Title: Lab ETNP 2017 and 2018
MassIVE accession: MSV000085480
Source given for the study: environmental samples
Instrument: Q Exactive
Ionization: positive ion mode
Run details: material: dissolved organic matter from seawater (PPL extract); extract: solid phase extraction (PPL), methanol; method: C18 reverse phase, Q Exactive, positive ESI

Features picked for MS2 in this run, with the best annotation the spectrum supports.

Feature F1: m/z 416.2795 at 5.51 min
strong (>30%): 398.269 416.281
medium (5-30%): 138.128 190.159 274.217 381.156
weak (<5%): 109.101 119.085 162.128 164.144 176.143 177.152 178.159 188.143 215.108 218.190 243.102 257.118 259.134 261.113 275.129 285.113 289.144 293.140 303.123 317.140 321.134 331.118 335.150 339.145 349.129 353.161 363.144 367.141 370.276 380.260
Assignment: Fragments: 398.269 C25H36NO3+, 274.217 C18H28NO+, 190.159 C13H20N+, 138.128 C9H16N+. Likely formula C25H37NO4 ([M+H]+, ion C25H38NO4+). (p = 0.78).
Candidates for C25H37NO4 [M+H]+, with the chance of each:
- Phomacin C, CC1=CC2C=C(C)C(C)C3C(CC(C)C)NC(=O)C23C(=O)C=CC(O)CC(CO)C1 9%
- Cytochrysin B, CC1=CC2C=C(C)C(C)C3C(CC(C)C)NC(=O)C23OC(=O)C=CC(O)CC(C)C1 4%
- not listed 87%

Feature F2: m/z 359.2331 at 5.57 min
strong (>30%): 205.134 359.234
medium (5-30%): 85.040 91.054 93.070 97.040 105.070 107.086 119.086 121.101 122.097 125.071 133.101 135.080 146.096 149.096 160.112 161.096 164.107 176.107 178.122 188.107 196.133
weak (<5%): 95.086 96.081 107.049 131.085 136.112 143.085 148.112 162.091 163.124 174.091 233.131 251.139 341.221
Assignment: Fragment formulas: 205.134 C12H17N2O+, 164.107 C10H14NO+, 161.096 C11H13O+, 149.096 C10H13O+, 135.080 C9H11O+, 133.101 C10H13+. Composition C21H31N2O3+; not identified further. (p = 0.93)

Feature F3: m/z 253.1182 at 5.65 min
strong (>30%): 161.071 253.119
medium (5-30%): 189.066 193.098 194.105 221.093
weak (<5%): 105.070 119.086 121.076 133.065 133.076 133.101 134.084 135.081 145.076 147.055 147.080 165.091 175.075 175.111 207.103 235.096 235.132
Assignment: Fragment formulas: 221.093 C11H13N2O3+, 193.098 C10H13N2O2+, 161.071 C9H9N2O+. Likely formula C12H16N2O4 ([M+H]+, ion C12H17N2O4+). (p = 0.99).
Candidates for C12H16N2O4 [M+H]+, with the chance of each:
- methyl 3-[5-(3-methoxy-3-oxopropyl)pyrazin-2-yl]propanoate, COC(=O)CCc1cnc(CCC(=O)OC)cn1 11%
- not listed 89%

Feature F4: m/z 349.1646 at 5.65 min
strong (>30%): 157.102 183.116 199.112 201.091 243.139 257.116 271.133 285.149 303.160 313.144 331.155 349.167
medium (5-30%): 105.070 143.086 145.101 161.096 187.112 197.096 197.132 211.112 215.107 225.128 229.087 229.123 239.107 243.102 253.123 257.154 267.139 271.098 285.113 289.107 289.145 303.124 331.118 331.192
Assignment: Not annotated.

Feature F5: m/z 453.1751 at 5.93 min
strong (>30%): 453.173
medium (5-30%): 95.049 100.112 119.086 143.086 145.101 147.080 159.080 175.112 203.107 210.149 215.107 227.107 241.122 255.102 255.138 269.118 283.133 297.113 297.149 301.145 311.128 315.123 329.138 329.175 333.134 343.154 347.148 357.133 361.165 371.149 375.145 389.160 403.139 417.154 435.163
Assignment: Peaks explained: 357.133 C20H21O6+, 329.138 C19H21O5+, 311.128 C19H19O4+, 241.122 C16H17O2+. Likely formula C22H28O10 ([M+H]+, ion C22H29O10+). (p = 0.91).
Candidates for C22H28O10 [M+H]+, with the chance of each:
- CC(=O)OC1C(C)C2(O)C(O)C(=O)OC3CC4C(C)=CC(=O)C(O)C4(C)C4C1(O)OCC342 8%
- COC(=O)C12OCC34C(CC5C(C)=C(OC)C(=O)CC5(C)C3C(O)C1O)OC(=O)C(O)C24 (in silico) 8%
- CCOC(=O)C12OCC34C(CC5C(C)=C(O)C(=O)CC5(C)C3C(O)C1O)OC(=O)CC24O 6%
- CCOC1C(=O)OC2OC34C(=O)OC5CC(C(C)(C)C)C21C53C(O)C1OC(=O)C(C)C14O 4%
- not listed 74%
